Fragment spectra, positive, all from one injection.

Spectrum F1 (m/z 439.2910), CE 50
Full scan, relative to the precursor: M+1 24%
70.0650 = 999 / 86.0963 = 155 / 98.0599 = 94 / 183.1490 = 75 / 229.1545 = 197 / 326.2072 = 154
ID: Likely formula C22H38N4O5 ([M+H]+, ion C22H39N4O5+). Likely class: Polypeptides. RT = 141 s.
Peak assignments: 70.0650 = C4H8N+; 86.0963 = C5H12N+; 98.0599 = C5H8NO+; 183.1490 = C10H19N2O+; 229.1545 = C11H21N2O3+; 326.2072 = C16H28N3O4+ loss of C6H11NO
Chance of each structure for C22H38N4O5 [M+H]+: CC(C)CC(N)C(=O)N1CCCC1C(=O)N1CCCC1C(=O)NC(CC(C)C)C(=O)O 4%; CCC(C)C(NC(=O)C1CCCN1C(=O)C1CCCN1C(=O)C(N)CC(C)C)C(=O)O (in silico) 4%; CCC(C)C(N)C(=O)N1CCCC1C(=O)N1CCCC1C(=O)NC(C(=O)O)C(C)CC (in silico) 3%; CCC(C)C(N)C(=O)N1CCCC1C(=O)N1CCCC1C(=O)NC(CC(C)C)C(=O)O (in silico) 3%; none of these 86%

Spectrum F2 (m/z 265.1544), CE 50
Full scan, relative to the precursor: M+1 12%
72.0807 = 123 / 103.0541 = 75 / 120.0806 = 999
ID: Composition C14H21N2O3+; not identified further. Likely class: Carboxylic acids and derivatives. RT = 144 s.
Peak assignments: 72.0807 = C4H10N+ loss of C10H11NO3; 103.0541 = C8H7+ loss of C6H14N2O3; 120.0806 = C8H10N+ loss of C6H11NO3

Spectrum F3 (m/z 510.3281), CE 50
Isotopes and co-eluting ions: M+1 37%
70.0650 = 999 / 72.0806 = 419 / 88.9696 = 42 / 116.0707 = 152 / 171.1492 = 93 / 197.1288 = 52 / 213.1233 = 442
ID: Likely formula C25H43N5O6 ([M+H]+, ion C25H44N5O6+). Likely class: Polypeptides. RT = 141 s.
Peak assignments: 70.0650 = C4H8N+; 72.0806 = C4H10N+; 116.0707 = C5H10NO2+; 171.1492 = C9H19N2O+; 197.1288 = C10H17N2O2+; 213.1233 = C10H17N2O3+
Chance of each structure for C25H43N5O6 [M+H]+: CC(C)C(N)C(=O)NC(C(=O)NC(C(=O)N1CCCC1C(=O)N1CCCC1C(=O)O)C(C)C)C(C)C 53%; none of these 47%

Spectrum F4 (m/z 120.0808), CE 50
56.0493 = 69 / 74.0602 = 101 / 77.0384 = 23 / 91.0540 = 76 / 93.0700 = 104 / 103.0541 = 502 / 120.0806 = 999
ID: Composition C8H10N+; not identified further. RT = 141 s.
Peak assignments: 56.0493 = C3H6N+ loss of C5H4; 77.0384 = C6H5+ loss of C2H5N; 91.0540 = C7H7+ loss of CH3N; 93.0700 = C7H9+ loss of HCN; 103.0541 = C8H7+ loss of NH3; 120.0806 = precursor

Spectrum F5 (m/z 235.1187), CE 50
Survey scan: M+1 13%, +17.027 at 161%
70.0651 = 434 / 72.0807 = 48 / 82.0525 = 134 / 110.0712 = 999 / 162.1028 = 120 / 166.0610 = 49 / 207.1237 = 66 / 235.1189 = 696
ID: C11H14N4O2, seen as [M+H]+. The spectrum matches Cyclo(his-pro), O=C1NC(Cc2cnc[nH]2)C(=O)N2CCCC12 (MSI level 2). (Organic acids and derivatives / Carboxylic acids and derivatives). RT = 142 s.
Peak assignments: 70.0651 = C4H8N+ loss of C7H7N3O2; 110.0712 = C5H8N3+ loss of C6H7NO2; 162.1028 = C9H12N3+ loss of C2H3NO2; 166.0610 = C7H8N3O2+ loss of C4H7N; 207.1237 = C10H15N4O+ loss of CO; 235.1189 = precursor

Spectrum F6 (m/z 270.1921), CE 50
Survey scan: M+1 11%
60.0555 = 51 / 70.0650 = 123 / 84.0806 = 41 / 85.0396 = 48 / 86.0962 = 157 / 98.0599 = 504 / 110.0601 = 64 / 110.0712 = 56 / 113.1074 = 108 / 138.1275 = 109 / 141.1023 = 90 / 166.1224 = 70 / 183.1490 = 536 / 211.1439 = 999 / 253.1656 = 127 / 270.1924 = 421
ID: Likely formula C12H23N5O2 ([M+H]+, ion C12H24N5O2+). Likely class: Carboxylic acids and derivatives. RT = 141 s.
Peak assignments: 70.0650 = C4H8N+; 84.0806 = C5H10N+ loss of C7H14N4O2; 85.0396 = C3H5N2O+ loss of C9H19N3O; 86.0962 = C5H12N+ loss of C7H12N4O2; 98.0599 = C5H8NO+ loss of C7H16N4O; 110.0601 = C6H8NO+ loss of C6H16N4O; 110.0712 = C5H8N3+ loss of C7H16N2O2; 113.1074 = C6H13N2+ loss of C6H11N3O2; 138.1275 = C9H16N+ loss of C3H8N4O2; 141.1023 = C7H13N2O+ loss of C5H11N3O; 166.1224 = C10H16NO+ loss of C2H8N4O; 183.1490 = C10H19N2O+ loss of C2H5N3O; 211.1439 = C11H19N2O2+ loss of CH5N3; 253.1656 = C12H21N4O2+ loss of NH3; 270.1924 = precursor
Chance of each structure for C12H23N5O2 [M+H]+: cyclo(L-Leu-Arg), CC(C)CC1NC(=O)C(CCCNC(=N)N)NC1=O 44%; CCC(C)C1NC(=O)C(CCCNC(=N)N)NC1=O (in silico) 7%; none of these 49%

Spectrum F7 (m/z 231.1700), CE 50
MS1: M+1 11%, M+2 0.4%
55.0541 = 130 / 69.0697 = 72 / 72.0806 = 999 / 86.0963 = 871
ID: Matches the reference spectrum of ValylIsoleucine. Formula C11H22N2O3, ion [M+H]+, structure CCC(C)C(NC(=O)C(N)C(C)C)C(=O)O. Stereochemistry is not determined. Belongs to Organic acids and derivatives > Carboxylic acids and derivatives. RT = 144 s.
Peak assignments: 55.0541 = C4H7+ loss of C7H16N2O3; 72.0806 = C4H10N+ loss of C7H13NO3; 86.0963 = C5H12N+ loss of C6H11NO3

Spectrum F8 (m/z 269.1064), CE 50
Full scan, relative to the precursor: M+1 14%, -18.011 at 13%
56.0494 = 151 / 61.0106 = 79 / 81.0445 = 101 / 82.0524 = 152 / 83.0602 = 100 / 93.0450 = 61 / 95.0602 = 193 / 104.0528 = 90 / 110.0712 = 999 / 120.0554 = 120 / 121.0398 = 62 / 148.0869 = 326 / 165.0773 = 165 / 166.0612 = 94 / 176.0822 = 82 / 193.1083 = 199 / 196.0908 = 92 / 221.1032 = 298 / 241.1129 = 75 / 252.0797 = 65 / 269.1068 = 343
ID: Likely formula C11H16N4O2S ([M+H]+, ion C11H17N4O2S+). Likely class: Carboxylic acids and derivatives. RT = 143 s.
Peak assignments: 56.0494 = C3H6N+; 61.0106 = C2H5S+; 81.0445 = C4H5N2+ loss of C7H12N2O2S; 83.0602 = C4H7N2+ loss of C7H10N2O2S; 93.0450 = C5H5N2+ loss of C6H12N2O2S; 95.0602 = C5H7N2+ loss of C6H10N2O2S; 104.0528 = C4H10NS+ loss of C7H7N3O2; 110.0712 = C5H8N3+ loss of C6H9NO2S; 120.0554 = C6H6N3+ loss of C5H11NO2S; 121.0398 = C6H5N2O+ loss of C5H12N2OS; 148.0869 = C8H10N3+ loss of C3H7NO2S; 165.0773 = C7H9N4O+ loss of C4H8OS; 166.0612 = C7H8N3O2+ loss of C4H9NS; 176.0822 = C9H10N3O+ loss of C2H7NOS; 193.1083 = C9H13N4O+ loss of C2H4OS; 196.0908 = C9H14N3S+ loss of C2H3NO2; 221.1032 = C10H13N4O2+ loss of CH4S; 252.0797 = C11H14N3O2S+ loss of NH3; 269.1068 = precursor
Chance of each structure for C11H16N4O2S [M+H]+: CSCCC1NC(=O)C(Cc2cnc[nH]2)NC1=O (in silico) 17%; none of these 83%

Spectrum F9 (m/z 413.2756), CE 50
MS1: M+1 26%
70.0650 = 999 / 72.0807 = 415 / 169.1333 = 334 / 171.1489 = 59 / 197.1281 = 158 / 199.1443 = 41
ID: Likely formula C20H36N4O5 ([M+H]+, ion C20H37N4O5+). Likely class: Polypeptides. RT = 140 s.
Peak assignments: 70.0650 = C4H8N+; 72.0807 = C4H10N+; 169.1333 = C9H17N2O+; 171.1489 = C9H19N2O+; 197.1281 = C10H17N2O2+; 199.1443 = C10H19N2O2+
Chance of each structure for C20H36N4O5 [M+H]+: CC(C)C(NC(=O)C(NC(=O)C(NC(=O)C1CCCN1)C(C)C)C(C)C)C(=O)O (in silico) 20%; none of these 80%

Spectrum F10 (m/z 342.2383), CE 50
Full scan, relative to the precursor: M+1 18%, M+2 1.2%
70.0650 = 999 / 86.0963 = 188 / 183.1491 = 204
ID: Level 2: diprotin A | C17H31N3O4 | [M+H]+ | CCC(C)C(N)C(=O)N1CCCC1C(=O)NC(C(=O)O)C(C)CC Isomers are not excluded. Class: Carboxylic acids and derivatives. RT = 142 s.
Peak assignments: 70.0650 = C4H8N+; 86.0963 = C5H12N+; 183.1491 = C10H19N2O+ loss of C7H13NO3

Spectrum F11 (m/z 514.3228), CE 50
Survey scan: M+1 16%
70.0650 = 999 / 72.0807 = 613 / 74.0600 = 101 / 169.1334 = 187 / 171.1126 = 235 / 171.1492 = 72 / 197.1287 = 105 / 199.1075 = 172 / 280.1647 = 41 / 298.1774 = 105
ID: Likely formula C24H43N5O7 ([M+H]+, ion C24H44N5O7+). Likely class: Polypeptides. RT = 143 s.
Peak assignments: 70.0650 = C4H8N+; 72.0807 = C4H10N+; 74.0600 = C3H8NO+; 169.1334 = C9H17N2O+; 171.1126 = C8H15N2O2+; 171.1492 = C9H19N2O+; 197.1287 = C10H17N2O2+; 199.1075 = C9H15N2O3+; 280.1647 = C14H22N3O3+; 298.1774 = C16H26O5+•
Chance of each structure for C24H43N5O7 [M+H]+: CC(C)C(NC(=O)C(NC(=O)C(NC(=O)C1CCCN1C(=O)C(N)C(C)O)C(C)C)C(C)C)C(=O)O (in silico) 22%; none of these 78%

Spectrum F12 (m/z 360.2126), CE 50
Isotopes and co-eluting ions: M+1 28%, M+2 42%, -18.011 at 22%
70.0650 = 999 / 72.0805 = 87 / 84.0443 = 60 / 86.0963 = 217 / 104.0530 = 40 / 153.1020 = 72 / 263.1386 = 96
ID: Likely formula C16H29N3O6 ([M+H]+, ion C16H30N3O6+). RT = 140 s.
Peak assignments: 70.0650 = C4H8N+; 72.0805 = C4H10N+; 84.0443 = C4H6NO+; 86.0963 = C5H12N+; 153.1020 = C8H13N2O+; 263.1386 = C14H19N2O3+ loss of C2H11NO3

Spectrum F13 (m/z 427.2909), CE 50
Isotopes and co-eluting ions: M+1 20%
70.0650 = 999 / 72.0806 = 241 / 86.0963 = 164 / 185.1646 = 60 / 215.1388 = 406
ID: Likely formula C21H38N4O5 ([M+H]+, ion C21H39N4O5+). Likely class: Polypeptides. RT = 142 s.
Peak assignments: 70.0650 = C4H8N+; 72.0806 = C4H10N+; 86.0963 = C5H12N+; 185.1646 = C10H21N2O+; 215.1388 = C10H19N2O3+
Chance of each structure for C21H38N4O5 [M+H]+: CC(C)CC(NC(=O)C(N)C(C)C)C(=O)N1CCCC1C(=O)NC(C(=O)O)C(C)C 15%; CCC(C)C(NC(=O)C(N)C(C)C)C(=O)N1CCCC1C(=O)NC(C(=O)O)C(C)C (in silico) 7%; none of these 78%

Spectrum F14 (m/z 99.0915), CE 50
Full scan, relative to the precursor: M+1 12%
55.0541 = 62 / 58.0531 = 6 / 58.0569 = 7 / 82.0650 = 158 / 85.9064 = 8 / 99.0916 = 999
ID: Likely formula C5H10N2 ([M+H]+, ion C5H11N2+). Likely class: Organonitrogen compounds. RT = 140 s.
Peak assignments: 55.0541 = C4H7+ loss of CH4N2; 82.0650 = C5H8N+ loss of NH3; 99.0916 = precursor
Chance of each structure for C5H10N2 [M+H]+: 3-methylbut-2-enimidamide, CC(C)=CC(=N)N 15%; piperidin-2-imine, [H]N=C1CCCCN1 10%; pent-3-enimidamide, CC=CCC(=N)N 7%; none of these 68%

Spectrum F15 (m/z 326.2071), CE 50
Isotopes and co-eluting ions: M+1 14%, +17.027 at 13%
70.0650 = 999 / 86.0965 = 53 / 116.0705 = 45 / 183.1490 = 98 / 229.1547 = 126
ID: Composition C16H28N3O4+; not identified further. RT = 141 s.
Peak assignments: 70.0650 = C4H8N+; 86.0965 = C5H12N+; 116.0705 = C5H10NO2+; 183.1490 = C10H19N2O+ loss of C6H9NO3; 229.1547 = C11H21N2O3+ loss of C5H7NO

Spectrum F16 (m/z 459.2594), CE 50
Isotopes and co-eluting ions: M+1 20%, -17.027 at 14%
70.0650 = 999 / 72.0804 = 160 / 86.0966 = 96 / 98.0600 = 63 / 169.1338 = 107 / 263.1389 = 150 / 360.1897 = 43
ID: Likely formula C24H34N4O5 ([M+H]+, ion C24H35N4O5+). Likely class: Polypeptides. RT = 141 s.
Peak assignments: 70.0650 = C4H8N+; 72.0804 = C4H10N+; 86.0966 = C5H12N+; 98.0600 = C5H8NO+; 169.1338 = C9H17N2O+; 263.1389 = C14H19N2O3+ loss of C10H16N2O2
Chance of each structure for C24H34N4O5 [M+H]+: CC(C)C(N)C(=O)N1CCCC1C(=O)N1CCCC1C(=O)NC(Cc1ccccc1)C(=O)O (in silico) 22%; none of these 78%

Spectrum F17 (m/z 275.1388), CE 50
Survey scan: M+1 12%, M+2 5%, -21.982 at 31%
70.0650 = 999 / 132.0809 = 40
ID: Likely formula C15H18N2O3 ([M+H]+, ion C15H19N2O3+). RT = 141 s.
Peak assignments: 70.0650 = C4H8N+; 132.0809 = C9H10N+ loss of C6H9NO3

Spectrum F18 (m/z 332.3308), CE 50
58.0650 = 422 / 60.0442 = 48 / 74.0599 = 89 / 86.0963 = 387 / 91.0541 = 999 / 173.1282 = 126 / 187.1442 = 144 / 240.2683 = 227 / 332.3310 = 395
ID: [M]+ of C23H42N: Benzyl-dimethyl-tetradecylammonium, CCCCCCCCCCCCCC[N+](C)(C)Cc1ccccc1, or an isomer much like it. Likely class: Benzene and substituted derivatives. RT = 140 s.
Peak assignments: 58.0650 = C3H8N+; 86.0963 = C5H12N+; 91.0541 = C7H7+; 240.2683 = C16H34N+ loss of C7H8; 332.3310 = precursor
Chance of each structure for C23H42N [M]+: Benzyl-dimethyl-tetradecylammonium, CCCCCCCCCCCCCC[N+](C)(C)Cc1ccccc1 90%; none of these 10%

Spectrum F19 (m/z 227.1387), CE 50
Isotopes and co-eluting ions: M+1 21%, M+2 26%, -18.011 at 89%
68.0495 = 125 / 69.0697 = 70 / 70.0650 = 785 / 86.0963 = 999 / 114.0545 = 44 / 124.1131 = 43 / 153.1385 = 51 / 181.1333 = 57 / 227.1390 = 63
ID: Likely formula C11H18N2O3 ([M+H]+, ion C11H19N2O3+). Likely class: Carboxylic acids and derivatives. RT = 142 s.
Peak assignments: 68.0495 = C4H6N+ loss of C7H13NO3; 69.0697 = C5H9+ loss of C6H10N2O3; 70.0650 = C4H8N+ loss of C7H11NO3; 86.0963 = C5H12N+ loss of C6H7NO3; 114.0545 = C5H8NO2+ loss of C6H11NO; 153.1385 = C9H17N2+ loss of C2H2O3; 181.1333 = C10H17N2O+ loss of CH2O2; 227.1390 = precursor
Chance of each structure for C11H18N2O3 [M+H]+: CCC(C)C1NC(=O)C2C(O)CCN2C1=O 8%; CCC(C)C1NC(=O)C2CCC(O)N2C1=O 5%; cyclo(2-Hydroxy-Pro-Leu), CC(C)CC1NC(=O)C2(O)CCCN2C1=O 4%; Staphyloamide A, CCC(C)C1NC(=O)C2(O)CCCN2C1=O 4%; CC(C)CC1NC(=O)C2C(O)CCN2C1=O 3%; none of these 76%

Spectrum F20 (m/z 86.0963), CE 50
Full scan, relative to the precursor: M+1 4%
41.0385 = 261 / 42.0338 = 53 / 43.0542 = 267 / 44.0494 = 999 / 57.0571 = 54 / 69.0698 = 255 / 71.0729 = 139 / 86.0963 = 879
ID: Composition C5H12N+; not identified further. May be an in-source fragment. RT = 143 s.
Peak assignments: 41.0385 = C3H5+ loss of C2H7N; 42.0338 = C2H4N+ loss of C3H8; 43.0542 = C3H7+ loss of C2H5N; 44.0494 = C2H6N+ loss of C3H6; 69.0698 = C5H9+ loss of NH3; 86.0963 = precursor

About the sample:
Acquired on: Thermo Orbitrap Exploris 240
Run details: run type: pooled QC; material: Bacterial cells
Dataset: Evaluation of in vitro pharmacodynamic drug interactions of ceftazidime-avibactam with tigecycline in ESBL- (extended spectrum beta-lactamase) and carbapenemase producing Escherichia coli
